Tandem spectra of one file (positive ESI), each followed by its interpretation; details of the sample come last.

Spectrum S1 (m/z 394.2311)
{"masses": [86.096, 163.073, 196.095, 203.107, 225.110, 269.186, 291.168, 292.171, 309.178, 394.231], "heights": [34, 17, 83, 8, 10, 7, 100, 10, 47, 37], "ann": ["C5H12N+", "C8H12NaO2+", "C8H15NNaO3+ loss of C10H18N2O2", "C13H15O2+ loss of C5H18N3NaO3", "C10H18NaO4+ loss of C8H15N3O", "C14H25N2O3+ loss of C4H8NNaO2", "C14H24N2NaO3+ loss of C4H9NO2", "", "C14H26N2NaO4+ loss of C4H7NO", "precursor"]}
Assignment: C18H33N3NaO5+; most likely C18H33N3O5 as [M+Na]+. No structure assigned. Class: Carboxylic acids and derivatives. tR 3.7 min.

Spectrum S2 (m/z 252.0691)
{"masses": [130.065, 138.037, 164.053, 173.084, 180.048, 195.035, 206.064, 210.058, 212.128, 252.069], "heights": [53, 6, 15, 34, 7, 11, 67, 19, 6, 100], "ann": ["C9H8N+ loss of C3H6O3S", "C7H8NS+ loss of C5H6O3", "C9H10NS+ loss of C3H4O3", "C11H11NO+•", "C9H10NOS+ loss of C3H4O2", "C9H9NO2S+•", "C11H12NOS+ loss of CH2O2", "C10H12NO2S+ loss of C2H2O", "", "precursor"]}
Assignment: C12H14NO3S+; most likely C12H13NO3S as [M+H]+. No structure assigned. tR 3.7 min.

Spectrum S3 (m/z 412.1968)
{"masses": [95.049, 105.070, 115.075, 119.049, 123.081, 161.060, 179.070, 181.086, 182.118, 214.107], "heights": [26, 19, 18, 36, 19, 100, 30, 31, 26, 53], "ann": ["C6H7O+", "C8H9+", "C6H11O2+", "C8H7O+", "C8H11O+", "C10H9O2+", "C10H11O3+", "C10H13O3+", "C10H16NO2+", "C10H16NO4+ loss of C10H14O4"]}
Assignment: The ion is C20H30NO8+. tR 3.8 min.

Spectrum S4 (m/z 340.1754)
{"masses": [126.091, 128.034, 142.086, 168.138, 170.081, 194.118, 198.149, 226.144, 282.170, 340.175], "heights": [18, 21, 30, 33, 100, 44, 37, 79, 15, 69], "ann": ["C7H12NO+", "C5H6NO3+", "C7H12NO2+ loss of C10H14O4", "C10H18NO+ loss of C7H8O5", "C8H12NO3+ loss of C9H14O3", "C11H16NO2+ loss of C6H10O4", "C11H20NO2+ loss of C6H6O4", "C12H20NO3+ loss of C5H6O3", "C15H24NO4+ loss of C2H2O2", "precursor"]}
Assignment: The ion is C17H26NO6+. tR 3.8 min.

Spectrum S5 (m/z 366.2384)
{"masses": [86.096, 100.112, 112.076, 123.044, 140.071, 189.164, 203.107, 329.211, 347.221, 366.239], "heights": [100, 30, 35, 30, 91, 25, 56, 36, 29, 28], "ann": ["C5H12N+", "C6H14N+", "C6H10NO+", "C7H7O2+", "C7H10NO2+", "C14H21+ loss of C5H11N3O4", "C13H15O2+ loss of C6H17N3O2", "C19H27N3O2+•", "C19H29N3O3+•", "precursor"]}
Assignment: Best ion formula, uncertain: C19H32N3O4+. tR 3.8 min.

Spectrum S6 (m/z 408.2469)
{"masses": [100.112, 163.073, 177.088, 196.095, 207.096, 283.201, 305.184, 306.187, 323.194, 408.247], "heights": [44, 9, 18, 79, 16, 9, 100, 10, 34, 33], "ann": ["C6H14N+", "C8H12NaO2+", "C9H14NaO2+", "C8H15NNaO3+", "", "C15H27N2O3+ loss of C4H8NNaO2", "C15H26N2NaO3+ loss of C4H9NO2", "", "C15H28N2NaO4+ loss of C4H7NO", "precursor"]}
Assignment: C19H35N3NaO5+; most likely C19H35N3O5 as [M+Na]+. No structure assigned. Class: Carboxylic acids and derivatives. tR 4.0 min.

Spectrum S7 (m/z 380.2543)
{"masses": [69.070, 70.065, 100.112, 101.115, 112.076, 140.071, 141.074, 225.160, 253.155, 380.254], "heights": [2, 5, 100, 4, 27, 72, 3, 12, 7, 15], "ann": ["", "C4H8N+", "C6H14N+", "", "C6H10NO+", "C7H10NO2+", "", "C12H21N2O2+ loss of C8H13NO2", "C13H21N2O3+ loss of C7H13NO", "precursor"]}
Assignment: The ion is C20H34N3O4+. tR 4.0 min.

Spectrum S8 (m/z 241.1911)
{"masses": [86.096, 100.112, 114.091, 128.107, 154.159, 168.175, 199.116, 200.118, 213.196, 241.191], "heights": [21, 47, 4, 8, 6, 6, 15, 3, 28, 100], "ann": ["C5H12N+ loss of C8H13NO2", "C6H14N+ loss of C7H11NO2", "C6H12NO+ loss of C7H13NO", "C7H14NO+ loss of C6H11NO", "C10H20N+ loss of C3H5NO2", "C11H22N+ loss of C2H3NO2", "", "", "C12H25N2O+ loss of CO", "precursor"]}
Assignment: The ion is C13H25N2O2+. Class: Carboxylic acids and derivatives. tR 4.1 min.

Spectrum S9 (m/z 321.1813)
{"masses": [86.096, 120.081, 128.107, 129.111, 145.101, 156.102, 161.096, 166.086, 167.090, 231.065], "heights": [49, 82, 100, 4, 6, 22, 5, 85, 5, 8], "ann": ["C5H12N+", "C8H10N+", "C7H14NO+ loss of C10H11NO3", "", "C11H13+ loss of C6H12N2O4", "C8H14NO2+ loss of C9H11NO2", "C11H13O+ loss of C6H12N2O3", "C9H12NO2+ loss of C8H13NO2", "", ""]}
Assignment: C17H25N2O4+; most likely C17H24N2O4 as [M+H]+. No structure assigned. Class: Carboxylic acids and derivatives. tR 4.2 min.
Structure candidates for C17H24N2O4 [M+H]+, most likely first: CC(=O)NC(CC(C)C)C(=O)NC(Cc1ccccc1)C(=O)O: 0.20; CCC(C)C(NC(C)=O)C(=O)NC(Cc1ccccc1)C(=O)O (in silico): 0.16; not listed: 0.64

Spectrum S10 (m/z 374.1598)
{"masses": [130.065, 132.081, 162.091, 178.086, 190.086, 202.123, 214.123, 232.133, 260.128, 374.160], "heights": [21, 30, 16, 13, 45, 24, 100, 28, 88, 49], "ann": ["C9H8N+", "C9H10N+", "C10H12NO+", "C10H12NO2+ loss of C10H12O4", "C11H12NO2+ loss of C9H12O4", "C13H16NO+ loss of C7H8O5", "C14H16NO+ loss of C6H8O5", "C14H18NO2+ loss of C6H6O4", "C15H18NO3+ loss of C5H6O3", "precursor"]}
Assignment: C20H24NO6+; most likely C20H23NO6 as [M+H]+. No structure assigned. tR 4.2 min.

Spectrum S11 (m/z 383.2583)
{"masses": [81.070, 95.086, 107.086, 157.101, 161.132, 199.148, 201.164, 213.164, 365.247, 383.258], "heights": [27, 49, 32, 31, 37, 39, 43, 84, 47, 100], "ann": ["C6H9+", "C7H11+", "C8H11+", "C12H13+", "C12H17+", "C15H19+ loss of C10H16O3", "C15H21+ loss of C10H14O3", "C16H21+ loss of C9H14O3", "C25H33O2+ loss of H2O", "precursor"]}
Assignment: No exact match. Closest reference: 9-acetyl-17-hydroxy-10,14-dimethyl-20-oxahexacyclo[11.9.0.0<2,10>.0<4,9>.0<14, 19>.0<19,21>]docosane, CC(=O)C12CCCCC1CC1C3CC4OC45CC(O)CCC5(C)C3CCC12C ([M+H-H2O]+ 369.2788), shifted by +13.9793 (+O -H2). Ion formula C25H35O3+. The formula is firmer than the structure. tR 4.4 min.

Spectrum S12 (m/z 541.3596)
{"masses": [70.065, 86.096, 100.112, 101.115, 184.134, 212.128, 213.132, 325.212, 332.683, 438.296], "heights": [19, 100, 38, 11, 39, 81, 11, 9, 12, 64], "ann": ["C4H8N+", "C5H12N+", "C6H14N+", "", "C10H18NO2+", "C11H18NO3+", "", "C17H29N2O4+", "", "C23H40N3O5+ loss of C4H9NO2"]}
Assignment: C27H49N4O7+; most likely C27H48N4O7 as [M+H]+. No structure assigned. Class: Carboxylic acids and derivatives. tR 4.6 min.

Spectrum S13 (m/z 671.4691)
{"masses": [70.065, 100.112, 184.133, 212.128, 213.131, 325.212, 452.312, 453.315, 537.366, 651.373], "heights": [6, 100, 20, 56, 4, 5, 81, 12, 11, 4], "ann": ["C4H8N+", "C6H14N+", "C10H18NO2+", "C11H18NO3+", "", "C17H29N2O4+", "C24H42N3O5+", "", "", ""]}
Assignment: C33H63N6O8+; most likely C33H59N5O8 as [M+NH4]+. No structure assigned. tR 4.6 min.

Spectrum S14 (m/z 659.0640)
{"masses": [100.112, 207.099, 309.001, 310.004, 327.011, 341.027, 342.030, 350.027, 382.053], "heights": [1, 1, 83, 7, 14, 100, 8, 2, 2], "ann": ["", "", "", "", "C14H8NaO8+", "C15H10NaO8+", "", "", ""]}
Assignment: The ion is C30H20NaO16+. tR 4.6 min.

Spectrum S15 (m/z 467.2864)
{"masses": [70.064, 100.110, 143.080, 184.133, 194.118, 211.144, 212.128, 325.212, 439.291, 467.286], "heights": [17, 39, 22, 17, 37, 44, 43, 22, 100, 52], "ann": ["", "", "", "C10H18NO2+", "C11H16NO2+", "C11H19N2O2+", "C11H18NO3+", "C17H29N2O4+ loss of C6H10N2O2", "C22H39N4O5+ loss of CO", "precursor"]}
Assignment: C23H39N4O6+; most likely C23H38N4O6 as [M+H]+. No structure assigned. Class: Peptidomimetics. tR 4.6 min.

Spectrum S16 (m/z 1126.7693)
{"masses": [100.112, 101.115, 184.133, 212.128, 213.131, 231.170, 297.217, 325.212, 452.311, 453.315], "heights": [61, 2, 10, 37, 2, 2, 2, 4, 100, 14], "ann": ["C6H14N+", "", "C10H18NO2+", "C11H18NO3+", "", "", "", "C17H29N2O4+", "C24H42N3O5+", ""]}
Assignment: The ion is C56H104N9O14+. Another ion of the same compound would help confirm this. tR 4.8 min.

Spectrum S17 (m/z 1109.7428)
{"masses": [100.112, 101.115, 184.133, 212.128, 213.131, 231.170, 297.217, 325.212, 452.312, 453.315], "heights": [78, 2, 19, 50, 3, 1, 3, 5, 100, 14], "ann": ["C6H14N+", "", "C10H18NO2+", "C11H18NO3+", "", "", "", "C17H29N2O4+", "C24H42N3O5+", ""]}
Assignment: The ion is C56H101N8O14+. Another ion of the same compound would help confirm this. tR 4.8 min.

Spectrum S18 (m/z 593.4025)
{"masses": [100.112, 114.055, 157.097, 169.134, 242.186, 270.181, 324.228, 438.308, 466.302, 593.402], "heights": [48, 60, 100, 52, 40, 71, 32, 21, 48, 50], "ann": ["C6H14N+", "C5H8NO2+", "C7H13N2O2+", "C9H17N2O+", "C12H24N3O2+", "C13H24N3O3+", "C17H30N3O3+", "C22H40N5O4+ loss of C8H13NO2", "C23H40N5O5+ loss of C7H13NO", "precursor"]}
Assignment: C30H53N6O6+; most likely C30H52N6O6 as [M+H]+. No structure assigned. tR 5.0 min.

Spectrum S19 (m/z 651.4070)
{"masses": [58.065, 114.055, 182.118, 194.118, 232.129, 425.277, 496.313, 510.329, 538.324, 651.408], "heights": [18, 56, 31, 100, 26, 17, 15, 72, 60, 58], "ann": ["C3H8N+", "C5H8NO2+", "C10H16NO2+", "C11H16NO2+", "C9H18N3O4+", "C21H37N4O5+", "", "C25H44N5O6+ loss of C7H11NO2", "C26H44N5O7+ loss of C6H11NO", "precursor"]}
Assignment: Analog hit: Destruxin B | CCC(C)C1NC(=O)C2CCCN2C(=O)C(CC(C)C)OC(=O)CCNC(=O)C(C)N(C)C(=O)C(C(C)C)N(C)C1=O | [M+H]+ | delta +57.0215 | +C2H3NO. Ion C32H55N6O8+, neutral C32H54N6O8. The scaffold is a hypothesis. tR 5.0 min.

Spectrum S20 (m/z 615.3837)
{"masses": [163.073, 177.088, 207.099, 239.125, 253.141, 269.136, 283.151, 301.162, 587.389, 615.384], "heights": [5, 22, 24, 3, 3, 4, 12, 4, 7, 100], "ann": ["", "", "", "", "", "", "", "", "C29H52N6NaO5+ loss of CO", "precursor"]}
Assignment: C30H52N6NaO6+; most likely C30H52N6O6 as [M+Na]+. No structure assigned. Another ion of the same compound would help confirm this. tR 5.0 min.

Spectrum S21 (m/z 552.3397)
{"masses": [70.065, 86.096, 129.066, 183.113, 194.118, 212.128, 411.260, 439.254, 524.344, 552.339], "heights": [15, 78, 15, 24, 100, 15, 63, 18, 73, 68], "ann": ["C4H8N+", "C5H12N+", "C5H9N2O2+", "C9H15N2O2+", "C11H16NO2+", "C11H18NO3+", "C20H35N4O5+ loss of C7H11NO2", "C21H35N4O6+ loss of C6H11NO", "C26H46N5O6+ loss of CO", "precursor"]}
Assignment: C27H46N5O7+; most likely C27H45N5O7 as [M+H]+. No structure assigned. Class: Peptidomimetics. tR 5.0 min.

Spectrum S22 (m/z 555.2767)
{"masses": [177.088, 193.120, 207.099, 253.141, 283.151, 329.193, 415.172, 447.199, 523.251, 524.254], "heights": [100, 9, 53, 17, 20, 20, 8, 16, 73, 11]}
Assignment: No confident match or formula. tR 5.2 min.

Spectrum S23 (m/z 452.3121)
{"masses": [58.065, 70.065, 100.112, 126.128, 157.097, 183.149, 184.133, 194.118, 212.128, 452.315], "heights": [29, 44, 100, 15, 42, 26, 43, 92, 61, 18], "ann": ["C3H8N+", "C4H8N+", "C6H14N+", "C8H16N+", "C7H13N2O2+", "C10H19N2O+", "C10H18NO2+", "C11H16NO2+", "C11H18NO3+", "precursor"]}
Assignment: C24H42N3O5+; most likely C24H41N3O5 as [M+H]+. No structure assigned. Class: Peptidomimetics. tR 5.2 min.

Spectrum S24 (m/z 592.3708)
{"masses": [86.096, 114.055, 155.081, 157.097, 192.102, 269.150, 338.207, 451.291, 479.286, 592.371], "heights": [34, 64, 100, 30, 83, 50, 54, 93, 66, 57], "ann": ["C5H12N+", "C5H8NO2+", "", "C7H13N2O2+", "C11H14NO2+", "C13H21N2O4+", "C17H28N3O4+", "C23H39N4O5+ loss of C7H11NO2", "C24H39N4O6+ loss of C6H11NO", "precursor"]}
Assignment: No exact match. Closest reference: 3-(1-Carboxyethyl)cyclo[D-Lac-L-Pro-L-Ile-N-methyl-L-Val-N-methyl-L-Ala-betaAla-], CCC(C)C1NC(=O)C2CCCN2C(=O)C(CC(C)C(=O)O)OC(=O)CCNC(=O)C(C)N(C)C(=O)C(C(C)C)N(C)C1=O ([M+H]+ 624.3603), shifted by -31.9898 (-O2). Ion C30H50N5O7+, neutral C30H49N5O7. The formula is firmer than the structure. tR 5.2 min.

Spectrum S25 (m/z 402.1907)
{"masses": [119.086, 159.081, 171.117, 199.112, 227.107, 230.081, 259.133, 324.159, 352.155, 384.180], "heights": [12, 19, 18, 100, 38, 21, 17, 17, 21, 13], "ann": ["C9H11+", "C11H11O+", "C13H15+", "C14H15O+", "C15H15O2+ loss of C7H13NO4", "C13H12NO3+ loss of C9H16O3", "C16H19O3+ loss of C6H9NO3", "C20H22NO3+ loss of C2H6O3", "C21H22NO4+ loss of CH6O2", "C22H26NO5+ loss of H2O"]}
Assignment: C22H28NO6+; most likely C22H27NO6 as [M+H]+. No structure assigned. tR 5.3 min.
Structure candidates for C22H27NO6 [M+H]+, most likely first: Lucilactaene, CC=C(C=C(C)C=CC=CC=C(C)C(=O)C1C(O)=NC2(O)CCOC12)C(=O)OC: 0.32; CC=C(C=C(C)C=CC=CC=C(C)C(=O)C12OC1C(CCO)NC2=O)C(=O)OC: 0.15; not listed: 0.53

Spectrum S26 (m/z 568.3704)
{"masses": [72.081, 86.096, 114.055, 175.108, 182.118, 267.171, 285.181, 295.202, 455.286, 568.371], "heights": [100, 55, 16, 25, 35, 32, 17, 19, 17, 21], "ann": ["C4H10N+", "C5H12N+", "C5H8NO2+", "C7H15N2O3+", "C10H16NO2+", "C14H23N2O3+", "C14H25N2O4+", "C16H27N2O3+", "C22H39N4O6+ loss of C6H11NO", "precursor"]}
Assignment: C28H50N5O7+; most likely C28H49N5O7 as [M+H]+. No structure assigned. Class: Peptidomimetics. tR 5.3 min.

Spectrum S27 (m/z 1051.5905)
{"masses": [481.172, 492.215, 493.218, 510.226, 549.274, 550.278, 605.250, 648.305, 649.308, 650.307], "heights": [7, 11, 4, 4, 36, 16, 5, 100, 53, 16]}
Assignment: Unknown. tR 5.6 min.

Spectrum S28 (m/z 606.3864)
{"masses": [58.065, 98.097, 114.055, 157.097, 194.118, 211.144, 453.307, 479.286, 481.302, 606.386], "heights": [28, 29, 76, 43, 100, 34, 54, 24, 47, 57], "ann": ["C3H8N+", "C6H12N+", "C5H8NO2+", "C7H13N2O2+", "C11H16NO2+", "C11H19N2O2+", "C23H41N4O5+ loss of C8H11NO2", "", "C24H41N4O6+ loss of C7H11NO", "precursor"]}
Assignment: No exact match. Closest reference: Destruxin B, CCC(C)C1NC(=O)C2CCCN2C(=O)C(CC(C)C)OC(=O)CCNC(=O)C(C)N(C)C(=O)C(C(C)C)N(C)C1=O ([M+H]+ 594.3861), shifted by +12.0000 (+C). Formula C31H51N5O7, [M+H]+. The scaffold is a hypothesis. tR 5.7 min.

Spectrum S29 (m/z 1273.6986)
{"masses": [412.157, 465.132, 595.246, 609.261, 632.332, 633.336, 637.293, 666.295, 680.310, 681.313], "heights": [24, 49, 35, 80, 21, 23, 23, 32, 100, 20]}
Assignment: Unknown. tR 5.7 min.

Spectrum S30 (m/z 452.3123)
{"masses": [58.065, 70.065, 100.112, 126.128, 157.097, 166.123, 184.133, 194.118, 212.128, 368.255], "heights": [28, 23, 20, 15, 30, 17, 14, 100, 19, 18], "ann": ["C3H8N+", "C4H8N+", "C6H14N+", "C8H16N+", "C7H13N2O2+", "C10H16NO+", "C10H18NO2+", "C11H16NO2+", "C11H18NO3+", "C19H34N3O4+ loss of C5H8O"]}
Assignment: C24H42N3O5+; most likely C24H41N3O5 as [M+H]+. No structure assigned. Class: Peptidomimetics. tR 5.9 min.

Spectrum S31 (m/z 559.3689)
{"masses": [74.060, 76.039, 84.044, 129.066, 143.082, 159.077, 171.076, 177.087, 188.103, 216.098], "heights": [46, 23, 16, 21, 47, 37, 52, 30, 100, 86], "ann": ["C3H8NO+", "C2H6NO2+", "C4H6NO+", "C5H9N2O2+", "C6H11N2O2+", "C6H11N2O3+", "C7H11N2O3+", "C6H13N2O4+", "C7H14N3O3+", "C8H14N3O4+"]}
Assignment: C27H51N4O8+; most likely C27H50N4O8 as [M+H]+. No structure assigned. Class: Carboxylic acids and derivatives. tR 6.0 min.

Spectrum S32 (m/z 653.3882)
{"masses": [277.116, 349.112, 405.174, 506.336, 507.320, 525.330, 526.333, 608.367, 636.361, 653.388], "heights": [2, 3, 3, 2, 3, 18, 3, 6, 3, 100], "ann": ["C12H18N2NaO4+", "C13H18N4NaO6+", "C17H26N4NaO6+", "C29H45N3NaO3+ loss of C5H9NO4", "", "", "", "C33H51N3NaO6+ loss of CH3NO", "C34H51N3NaO7+ loss of NH3", "precursor"]}
Assignment: C34H54N4NaO7+; most likely C34H54N4O7 as [M+Na]+. No structure assigned. tR 6.4 min.

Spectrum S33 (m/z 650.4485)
{"masses": [100.112, 128.107, 156.102, 194.118, 199.144, 283.165, 368.254, 495.354, 523.349, 650.449], "heights": [100, 31, 88, 94, 29, 20, 35, 77, 93, 86], "ann": ["C6H14N+", "C7H14NO+", "C8H14NO2+", "C11H16NO2+", "C10H19N2O2+", "C14H23N2O4+", "C19H34N3O4+", "C26H47N4O5+ loss of C8H13NO2", "C27H47N4O6+ loss of C7H13NO", "precursor"]}
Assignment: C34H60N5O7+; most likely C34H59N5O7 as [M+H]+. No structure assigned. Class: Peptidomimetics. tR 6.5 min.

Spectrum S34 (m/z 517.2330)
{"masses": [481.256, 482.259, 517.233], "heights": [23, 4, 100], "ann": ["C27H38NaO6+ loss of HCl", "", "precursor"]}
Assignment: C27H39ClNaO6+; most likely C27H39ClO6 as [M+Na]+. No structure assigned. tR 6.6 min.

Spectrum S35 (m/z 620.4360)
{"masses": [57.070, 87.044, 89.060, 121.065, 133.086, 165.091, 177.112, 233.190, 277.216, 603.410], "heights": [48, 19, 100, 20, 72, 17, 24, 28, 40, 25], "ann": ["C4H9+", "C4H7O2+", "C4H9O2+", "C8H9O+", "C6H13O3+", "C10H13O2+", "C8H17O4+", "C16H25O+", "C18H29O2+", "C32H59O10+ loss of NH3"]}
Assignment: The ion is C32H62NO10+. tR 6.7 min.

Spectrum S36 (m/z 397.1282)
{"masses": [168.102, 200.092, 213.164, 313.071, 327.086, 339.086, 340.090, 379.117, 380.258, 397.128], "heights": [23, 27, 11, 46, 14, 87, 12, 10, 14, 100], "ann": ["", "", "", "C17H13O6+ loss of C5H8O", "C18H15O6+ loss of C4H6O", "C19H15O6+ loss of C3H6O", "", "C22H19O6+ loss of H2O", "", "precursor"]}
Assignment: C22H21O7+; most likely C22H20O7 as [M+H]+. No structure assigned. tR 7.0 min.

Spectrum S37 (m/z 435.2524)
{"masses": [95.086, 119.086, 123.080, 123.117, 137.096, 145.065, 339.159, 363.196, 417.243, 435.254], "heights": [40, 40, 39, 34, 50, 53, 100, 32, 31, 84], "ann": ["C7H11+", "C9H11+", "C8H11O+", "C9H15+", "C9H13O+", "C10H9O+", "C21H23O4+ loss of C7H12", "C24H27O3+ loss of C4H8O", "C28H33O3+ loss of H2O", "precursor"]}
Assignment: The ion is C28H35O4+. tR 7.0 min.

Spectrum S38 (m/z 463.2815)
{"masses": [67.054, 69.070, 81.070, 95.086, 98.984, 127.016, 155.010, 183.042, 337.274, 338.277], "heights": [12, 12, 20, 17, 12, 13, 13, 35, 100, 15], "ann": ["C5H7+", "C5H9+", "C6H9+", "C7H11+", "H4O4P+", "C2H8O4P+", "C3H8O5P+", "C5H12O5P+", "C21H37O3+ loss of C2H7O4P", ""]}
Assignment: C23H44O7P+; most likely C23H43O7P as [M+H]+. No structure assigned. Class: Glycerophospholipids. tR 7.0 min.
Structure candidates for C23H43O7P [M+H]+, most likely first: CCCCCC=CCC=CCCCCCCCC(=O)OCC(O)COP(=O)(O)OCC: 0.50; CCCCCC=CCC=CCCCCCCCC(=O)OC(CO)COP(=O)(O)OCC (in silico): 0.03; not listed: 0.47

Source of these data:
Organism or sample type: Alternaria
Mass spectrometer: Q Exactive
Study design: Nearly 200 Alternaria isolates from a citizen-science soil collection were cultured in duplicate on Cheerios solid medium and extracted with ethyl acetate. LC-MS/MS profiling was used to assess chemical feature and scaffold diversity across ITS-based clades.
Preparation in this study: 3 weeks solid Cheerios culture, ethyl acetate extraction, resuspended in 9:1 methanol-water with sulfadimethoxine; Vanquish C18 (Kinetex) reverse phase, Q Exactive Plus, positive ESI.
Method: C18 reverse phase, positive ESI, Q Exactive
Material: fungal culture extract
Extract: ethyl acetate
Time: 3 weeks
Project: Chemical and Genetic Fungal Diversity
Repository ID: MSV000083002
